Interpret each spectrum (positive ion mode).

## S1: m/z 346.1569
90.977:3 157.042:1[C8H10ClO+] 176.043:1 176.109:1 190.123:4[C12H16NO+] 198.068:3[C10H13ClNO+] 206.774:1 226.123:1[C15H16NO+] 240.139:1[C16H18NO+] 254.116:1 262.063:1[C14H13ClNO2+ (C6H12 lost)] 262.100:3[C15H17ClNO+ (C5H8O lost)] 267.125:1 268.133:5[C17H18NO2+ (C3H7Cl lost)] 282.185:7[C19H24NO+ (CHClO lost)] 296.165:3[C19H22NO2+ (CH3Cl lost)] 301.256:1 302.097:1 303.102:3[C17H18ClNO2+•] 303.135:1 304.110:15[C17H19ClNO2+ (C3H6 lost)] 304.143:1 310.180:12[C20H24NO2+ (HCl lost)] 311.187:1 318.162:9[C19H25ClNO+ (CO lost)] 328.148:2[C20H23ClNO+ (H2O lost)] 331.136:1 346.158:100[precursor]
Result: Likely formula C20H24ClNO2 ([M+H]+, ion C20H25ClNO2+). RT 389 s.
Possible structures for C20H24ClNO2 [M+H]+ (probability): CC1=C(Cl)C(=O)C(C(C)C)=CC1=Nc1cc(C(C)C)c(O)cc1C (in silico), p=13% | CC1=CC(=O)C(C(C)C)=CC1=Nc1c(C)cc(O)c(C(C)C)c1Cl (in silico), p=4% | not listed, p=83%

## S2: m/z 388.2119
81.070:4 89.005:4 92.111:4 93.044:4 105.034:24[C7H5O+] 163.076:100[C10H11O2+] 183.150:5 209.149:5 217.020:4 285.169:6[C15H25O5+] 347.164:5 370.161:8
Result: The ion is C22H30NO5+. RT 321 s.

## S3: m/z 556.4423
87.044:4[C4H7O2+] 89.060:100[C4H9O2+] 107.070:4 131.070:2 132.044:2 133.086:77[C6H13O3+] 134.060:1 146.060:22 170.802:1 177.112:29[C8H17O4+] 213.092:2 221.138:2 230.154:10[C15H20NO+] 258.148:12 262.103:1 279.910:1 283.176:4 327.203:2 371.228:38[C16H35O9+] 514.298:6
Result: The ion is C28H62NO9+. Class: Organooxygen compounds. RT 340 s.

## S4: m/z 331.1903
81.070:2 81.097:2 83.086:2 95.086:3 109.101:3 111.044:4 111.080:3 113.060:5[C6H9O2+] 119.086:2 153.091:63[C9H13O2+] 163.076:10[C10H11O2+] 181.086:100[C10H13O3+] 234.785:2 235.087:2 271.170:3 289.103:3 290.887:2
Result: The ion is C20H27O4+. RT 321 s.

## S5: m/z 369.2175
81.070:2 95.086:2 105.070:18[C8H9+] 107.085:1 114.091:2 119.086:3 123.118:2 135.044:8[C8H7O2+] 137.054:2 154.078:3 177.066:100[C9H9N2O2+] 214.946:2 219.113:57[C12H15N2O2+] 267.151:2 270.843:1 289.728:1 306.162:2 369.220:40[precursor]
Result: Likely formula C22H28N2O3 ([M+H]+, ion C22H29N2O3+). RT 351 s.

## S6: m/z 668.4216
83.049:12[C5H7O+] 85.029:55[C4H5O2+] 95.085:4 97.065:4[C6H9O+] 102.092:5 109.970:3 111.044:8[C6H7O2+] 111.117:3 129.055:18[C6H9O3+] 135.117:39[C10H15+] 136.036:3 147.066:4 153.055:6[C8H9O3+] 153.128:100[C10H17O+] 171.066:3 171.138:86[C10H19O2+] 189.149:5[C10H21O3+] 216.774:3 239.092:7[C12H15O5+] 255.027:4 266.165:4 414.768:3 662.425:4
Result: Likely formula C32H58O13 ([M+NH4]+, ion C32H62NO13+). RT 309 s.
Possible structures for C32H58O13 [M+NH4]+ (probability): Rha-Rha-C10-C10, CCCCCCCC(CC(=O)O)OC(=O)CC(CCCCCCC)OC1OC(C)C(O)C(O)C1OC1OC(C)C(O)C(O)C1O, p=44% | CCCCCCCC(CC(=O)O)OC(=O)CC(CCCCCCC)OC1OC(C)C(O)C(OC2OC(C)C(O)C(O)C2O)C1O, p=15% | not listed, p=41%

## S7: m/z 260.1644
94.065:46[C6H8N+] 111.044:98[C6H7O2+] 146.060:15[C9H8NO+] 158.097:6[C11H12N+] 167.143:2 175.063:2 176.107:2 186.092:16[C12H12NO+ (C4H10O lost)] 204.102:20[C12H14NO2+ (C4H8 lost)] 260.165:100[precursor]
Result: Likely formula C16H21NO2 ([M+H]+, ion C16H22NO2+). RT 291 s.

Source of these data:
Sample origin: Homo sapiens
MS platform: Q Exactive
Preparation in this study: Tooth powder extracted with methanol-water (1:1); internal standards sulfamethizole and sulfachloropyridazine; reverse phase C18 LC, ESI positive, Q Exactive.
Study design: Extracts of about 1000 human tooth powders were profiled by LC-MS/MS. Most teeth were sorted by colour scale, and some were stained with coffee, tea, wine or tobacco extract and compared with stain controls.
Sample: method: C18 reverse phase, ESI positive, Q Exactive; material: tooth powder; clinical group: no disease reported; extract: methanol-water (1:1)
Dataset: phase2 1000 teeth
